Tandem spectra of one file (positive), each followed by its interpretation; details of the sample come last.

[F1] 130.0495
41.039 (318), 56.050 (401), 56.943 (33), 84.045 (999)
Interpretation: Composition C5H8NO3+; not identified further. Class: Carboxylic acids and derivatives. Possibly formed in the source. (p = 1.00).
Assigned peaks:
  41.039: C3H5+ loss of C2H3NO3
  56.050: C3H6N+ loss of C2H2O3
  84.045: C4H6NO+ loss of CH2O2

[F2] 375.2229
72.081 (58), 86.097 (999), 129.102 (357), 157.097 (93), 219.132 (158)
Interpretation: C16H31N4O6+; most likely C16H30N4O6 as [M+H]+. No structure assigned. Class: Polypeptides. (p = 1.00).
Ranked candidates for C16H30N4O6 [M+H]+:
  CC(C)CC(NC(=O)C(NC(=O)CN)C(C)C)C(=O)NC(CO)C(=O)O (in silico): 0.06
  CCC(C)C(NC(=O)C(NC(=O)CN)C(C)C)C(=O)NC(CO)C(=O)O (in silico): 0.04
  none of these: 0.90
Assigned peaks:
  72.081: C4H10N+
  86.097: C5H12N+
  129.102: C6H13N2O+
  157.097: C7H13N2O2+
  219.132: C9H19N2O4+

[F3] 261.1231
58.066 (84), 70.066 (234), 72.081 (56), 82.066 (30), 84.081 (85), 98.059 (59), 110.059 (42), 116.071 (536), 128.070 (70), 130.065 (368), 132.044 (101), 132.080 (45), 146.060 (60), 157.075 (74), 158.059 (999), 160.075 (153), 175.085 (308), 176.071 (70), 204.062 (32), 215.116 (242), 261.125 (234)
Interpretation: Composition C14H17N2O3+; not identified further. Class: Carboxylic acids and derivatives. (p = 0.91).
Assigned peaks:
  58.066: C3H8N+
  70.066: C4H8N+
  72.081: C4H10N+
  84.081: C5H10N+
  98.059: C5H8NO+
  110.059: C6H8NO+
  116.071: C5H10NO2+
  128.070: C6H10NO2+
  130.065: C9H8N+
  132.044: C8H6NO+
  132.080: C9H10N+
  146.060: C9H8NO+
  157.075: C10H9N2+
  158.059: C10H8NO+
  160.075: C10H10NO+
  175.085: C10H11N2O+ loss of C4H6O2
  176.071: C10H10NO2+ loss of C4H7NO
  215.116: C13H15N2O+ loss of CH2O2
  261.125: C14H17N2O3+ precursor

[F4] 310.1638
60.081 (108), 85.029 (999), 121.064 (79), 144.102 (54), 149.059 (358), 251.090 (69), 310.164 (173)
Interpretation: Composition C16H24NO5+; not identified further. Class: Fatty Acyls. (p = 0.94).
Assigned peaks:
  60.081: C3H10N+
  85.029: C4H5O2+
  121.064: C8H9O+
  144.102: C7H14NO2+
  149.059: C9H9O2+
  251.090: C13H15O5+ loss of C3H9N
  310.164: C16H24NO5+ precursor

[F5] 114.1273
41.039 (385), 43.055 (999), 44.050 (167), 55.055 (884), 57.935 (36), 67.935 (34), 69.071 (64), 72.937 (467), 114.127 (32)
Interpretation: C7H16N+; most likely C7H15N as [M+H]+. No structure assigned. (p = 0.93).
Assigned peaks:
  41.039: C3H5+ loss of C4H11N
  43.055: C3H7+ loss of C4H9N
  44.050: C2H6N+ loss of C5H10
  55.055: C4H7+ loss of C3H9N
  69.071: C5H9+ loss of C2H7N
  114.127: C7H16N+ precursor

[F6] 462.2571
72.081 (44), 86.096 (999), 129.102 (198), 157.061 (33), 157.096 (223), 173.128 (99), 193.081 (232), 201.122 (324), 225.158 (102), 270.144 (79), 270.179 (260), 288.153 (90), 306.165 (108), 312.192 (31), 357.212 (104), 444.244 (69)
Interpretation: C19H36N5O8+; most likely C19H35N5O8 as [M+H]+. No structure assigned. (p = 0.99).
Assigned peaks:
  72.081: C4H10N+
  86.096: C5H12N+
  129.102: C6H13N2O+
  157.096: C7H13N2O2+
  173.128: C8H17N2O2+
  193.081: C6H13N2O5+
  201.122: C9H17N2O3+
  270.144: C12H20N3O4+
  306.165: C12H24N3O6+
  357.212: C16H29N4O5+
  444.244: C19H34N5O7+ loss of H2O

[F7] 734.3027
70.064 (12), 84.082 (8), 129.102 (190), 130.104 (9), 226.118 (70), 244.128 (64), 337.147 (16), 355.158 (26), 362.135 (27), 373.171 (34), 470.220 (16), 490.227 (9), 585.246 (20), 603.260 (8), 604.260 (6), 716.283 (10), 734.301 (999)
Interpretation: C29H48N7O13S+; most likely C29H47N7O13S as [M+H]+. No structure assigned. (p = 0.95).
Assigned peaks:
  70.064: C4H8N+
  84.082: C5H10N+
  129.102: C6H13N2O+
  226.118: C10H16N3O3+
  734.301: C29H48N7O13S+ precursor

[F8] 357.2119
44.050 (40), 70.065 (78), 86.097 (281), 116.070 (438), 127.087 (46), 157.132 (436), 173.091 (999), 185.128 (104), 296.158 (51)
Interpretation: C16H29N4O5+; most likely C16H28N4O5 as [M+H]+. No structure assigned. Class: Polypeptides. (p = 0.99).
Ranked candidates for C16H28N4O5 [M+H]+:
  CC(C)CC(NC(=O)C(C)N)C(=O)NCC(=O)N1CCCC1C(=O)O (in silico): 0.10
  none of these: 0.90
Assigned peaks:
  44.050: C2H6N+
  70.065: C4H8N+
  86.097: C5H12N+
  116.070: C5H10NO2+
  127.087: C6H11N2O+
  157.132: C8H17N2O+
  173.091: C7H13N2O3+
  185.128: C9H17N2O2+
  296.158: C14H22N3O4+ loss of C2H7NO

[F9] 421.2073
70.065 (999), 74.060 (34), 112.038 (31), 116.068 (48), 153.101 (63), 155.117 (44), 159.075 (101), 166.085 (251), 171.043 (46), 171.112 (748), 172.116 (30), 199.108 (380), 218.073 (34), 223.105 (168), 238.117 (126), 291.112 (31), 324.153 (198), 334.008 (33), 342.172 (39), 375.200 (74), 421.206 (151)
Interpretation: C20H29N4O6+; most likely C20H28N4O6 as [M+H]+. No structure assigned. Class: Polypeptides. (p = 0.97).
Ranked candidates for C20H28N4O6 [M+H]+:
  CC(O)C(NC(=O)C1CCCN1)C(=O)NCC(=O)NC(Cc1ccccc1)C(=O)O (in silico): 0.22
  none of these: 0.78
Assigned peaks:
  70.065: C4H8N+
  153.101: C8H13N2O+
  155.117: C8H15N2O+
  159.075: C6H11N2O3+
  166.085: C9H12NO2+
  171.043: C11H7O2+
  171.112: C8H15N2O2+
  199.108: C9H15N2O3+
  238.117: C11H16N3O3+
  324.153: C15H22N3O5+ loss of C5H7NO
  375.200: C19H27N4O4+ loss of CH2O2
  421.206: C20H29N4O6+ precursor

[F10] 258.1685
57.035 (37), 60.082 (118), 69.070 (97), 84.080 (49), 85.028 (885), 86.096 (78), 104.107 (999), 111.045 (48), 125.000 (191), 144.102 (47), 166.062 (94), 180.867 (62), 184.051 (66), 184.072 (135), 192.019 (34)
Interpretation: Composition C13H24NO4+; not identified further. Class: Fatty Acyls. (p = 1.00).
Assigned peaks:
  60.082: C3H10N+
  69.070: C5H9+
  84.080: C5H10N+
  85.028: C4H5O2+
  86.096: C5H12N+
  104.107: C5H14NO+
  111.045: C6H7O2+
  144.102: C7H14NO2+

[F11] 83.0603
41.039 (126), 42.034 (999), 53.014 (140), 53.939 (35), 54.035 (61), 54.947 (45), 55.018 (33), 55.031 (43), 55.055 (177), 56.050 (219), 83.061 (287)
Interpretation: Composition C4H7N2+; not identified further. Class: Azoles. (p = 1.00).
Assigned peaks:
  41.039: C3H5+ loss of CH2N2
  42.034: C2H4N+ loss of C2H3N
  53.014: C2HN2+ loss of C2H6
  54.035: C3H4N+ loss of CH3N
  56.050: C3H6N+ loss of HCN
  83.061: C4H7N2+ precursor

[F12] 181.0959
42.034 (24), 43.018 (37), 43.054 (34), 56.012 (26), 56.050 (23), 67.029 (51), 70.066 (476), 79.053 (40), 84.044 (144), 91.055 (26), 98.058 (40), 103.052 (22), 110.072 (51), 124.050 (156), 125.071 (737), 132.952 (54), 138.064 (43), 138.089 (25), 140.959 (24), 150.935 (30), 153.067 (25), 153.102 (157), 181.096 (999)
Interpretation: Composition C9H13N2O2+; not identified further. (p = 1.00).
Assigned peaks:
  43.018: C2H3O+
  43.054: C3H7+
  67.029: C3H3N2+
  70.066: C4H8N+
  79.053: C6H7+
  84.044: C4H6NO+ loss of C5H7NO
  125.071: C6H9N2O+ loss of C3H4O
  153.102: C8H13N2O+ loss of CO
  181.096: C9H13N2O2+ precursor

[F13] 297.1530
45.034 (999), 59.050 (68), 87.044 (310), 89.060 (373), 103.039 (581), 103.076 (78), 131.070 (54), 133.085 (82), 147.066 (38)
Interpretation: C12H25O8+; most likely C12H24O8 as [M+H]+. No structure assigned. (p = 0.99).
Assigned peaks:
  45.034: C2H5O+
  59.050: C3H7O+
  87.044: C4H7O2+
  89.060: C4H9O2+
  103.039: C4H7O3+
  103.076: C5H11O2+
  131.070: C6H11O3+
  133.085: C6H13O3+

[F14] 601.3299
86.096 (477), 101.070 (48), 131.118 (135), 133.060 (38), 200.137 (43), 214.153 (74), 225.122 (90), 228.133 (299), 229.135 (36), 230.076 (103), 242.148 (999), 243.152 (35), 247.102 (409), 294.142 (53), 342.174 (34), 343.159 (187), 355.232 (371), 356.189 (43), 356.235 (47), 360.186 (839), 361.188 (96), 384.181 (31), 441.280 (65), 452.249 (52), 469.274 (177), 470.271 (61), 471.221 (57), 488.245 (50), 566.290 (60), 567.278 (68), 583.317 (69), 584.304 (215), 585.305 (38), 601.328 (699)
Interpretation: C25H45N8O9+; most likely C25H44N8O9 as [M+H]+. No structure assigned. Class: Polypeptides. (p = 0.99).
Assigned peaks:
  86.096: C5H12N+
  101.070: C4H9N2O+
  131.118: C6H15N2O+
  228.133: C10H18N3O3+
  242.148: C11H20N3O3+
  566.290: C25H40N7O8+ loss of H2O + NH3
  583.317: C25H43N8O8+ loss of H2O
  584.304: C25H42N7O9+ loss of NH3
  601.328: C25H45N8O9+ precursor

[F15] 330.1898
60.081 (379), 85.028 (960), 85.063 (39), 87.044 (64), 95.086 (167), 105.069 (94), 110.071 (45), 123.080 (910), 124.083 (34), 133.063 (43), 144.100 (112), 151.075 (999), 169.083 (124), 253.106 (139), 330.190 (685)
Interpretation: Level 3: CAR 9:2;O2 | C16H27NO6 | [M+H]+.
Assigned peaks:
  60.081: C3H10N+
  85.028: C4H5O2+
  87.044: C4H7O2+
  95.086: C7H11+
  105.069: C8H9+
  123.080: C8H11O+
  133.063: C9H9O+
  144.100: C7H14NO2+
  151.075: C9H11O2+
  253.106: C13H17O5+ loss of C3H11NO
  330.190: C16H28NO6+ precursor

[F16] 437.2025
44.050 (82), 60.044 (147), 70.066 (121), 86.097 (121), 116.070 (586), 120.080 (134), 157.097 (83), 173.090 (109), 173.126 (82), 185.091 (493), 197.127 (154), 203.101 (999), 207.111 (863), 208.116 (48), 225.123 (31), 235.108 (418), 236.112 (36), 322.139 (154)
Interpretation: C20H29N4O7+; most likely C20H28N4O7 as [M+H]+. No structure assigned. Class: Polypeptides. (p = 0.99).
Ranked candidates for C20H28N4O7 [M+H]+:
  NC(CO)C(=O)NC(Cc1ccccc1)C(=O)NC(CO)C(=O)N1CCCC1C(=O)O (in silico): 0.17
  none of these: 0.83
Assigned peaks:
  44.050: C2H6N+
  60.044: C2H6NO+
  70.066: C4H8N+
  86.097: C5H12N+
  116.070: C5H10NO2+
  120.080: C8H10N+
  157.097: C7H13N2O2+
  185.091: C8H13N2O3+
  197.127: C10H17N2O2+
  203.101: C8H15N2O4+
  207.111: C11H15N2O2+
  235.108: C12H15N2O3+
  322.139: C15H20N3O5+

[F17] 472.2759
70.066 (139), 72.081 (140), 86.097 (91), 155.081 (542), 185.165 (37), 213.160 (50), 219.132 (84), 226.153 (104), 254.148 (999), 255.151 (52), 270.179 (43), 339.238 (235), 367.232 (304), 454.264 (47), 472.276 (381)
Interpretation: C21H38N5O7+; most likely C21H37N5O7 as [M+H]+. No structure assigned. Class: Polypeptides. (p = 0.98).
Ranked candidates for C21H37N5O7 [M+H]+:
  CCC(C)C(NC(=O)C(NC(=O)CNC(=O)C1CCCN1)C(C)C)C(=O)NC(CO)C(=O)O (in silico): 0.10
  CC(C)CC(NC(=O)C(NC(=O)CNC(=O)C1CCCN1)C(C)C)C(=O)NC(CO)C(=O)O (in silico): 0.04
  none of these: 0.86
Assigned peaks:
  70.066: C4H8N+
  72.081: C4H10N+
  86.097: C5H12N+
  155.081: C7H11N2O2+
  213.160: C11H21N2O2+
  219.132: C9H19N2O4+
  226.153: C11H20N3O2+
  254.148: C12H20N3O3+
  367.232: C18H31N4O4+
  454.264: C21H36N5O6+ loss of H2O
  472.276: C21H38N5O7+ precursor

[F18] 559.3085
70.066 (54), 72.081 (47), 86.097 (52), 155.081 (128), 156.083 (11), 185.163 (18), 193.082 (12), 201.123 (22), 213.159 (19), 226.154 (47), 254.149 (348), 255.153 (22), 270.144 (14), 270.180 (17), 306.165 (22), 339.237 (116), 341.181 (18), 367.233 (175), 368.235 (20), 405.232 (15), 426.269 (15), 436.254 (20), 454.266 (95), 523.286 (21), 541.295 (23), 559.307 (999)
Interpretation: C24H43N6O9+; most likely C24H42N6O9 as [M+H]+. No structure assigned. Class: Polypeptides. (p = 0.95).
Ranked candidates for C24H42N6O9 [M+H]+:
  CC(C)CC(NC(=O)C(NC(=O)CNC(=O)C1CCCN1)C(C)C)C(=O)NC(CO)C(=O)NC(CO)C(=O)O: 0.23
  CCC(C)C(NC(=O)C(NC(=O)CNC(=O)C1CCCN1)C(C)C)C(=O)NC(CO)C(=O)NC(CO)C(=O)O (in silico): 0.04
  none of these: 0.73
Assigned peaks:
  70.066: C4H8N+
  72.081: C4H10N+
  86.097: C5H12N+
  155.081: C7H11N2O2+
  201.123: C9H17N2O3+
  213.159: C11H21N2O2+
  226.154: C11H20N3O2+
  254.149: C12H20N3O3+
  270.180: C13H24N3O3+
  306.165: C12H24N3O6+
  454.266: C21H36N5O6+
  523.286: C24H39N6O7+ loss of 2 H2O
  541.295: C24H41N6O8+ loss of H2O
  559.307: C24H43N6O9+ precursor

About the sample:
Source: Homo sapiens
MS platform: 6545 Q-TOF LC/MS
Study: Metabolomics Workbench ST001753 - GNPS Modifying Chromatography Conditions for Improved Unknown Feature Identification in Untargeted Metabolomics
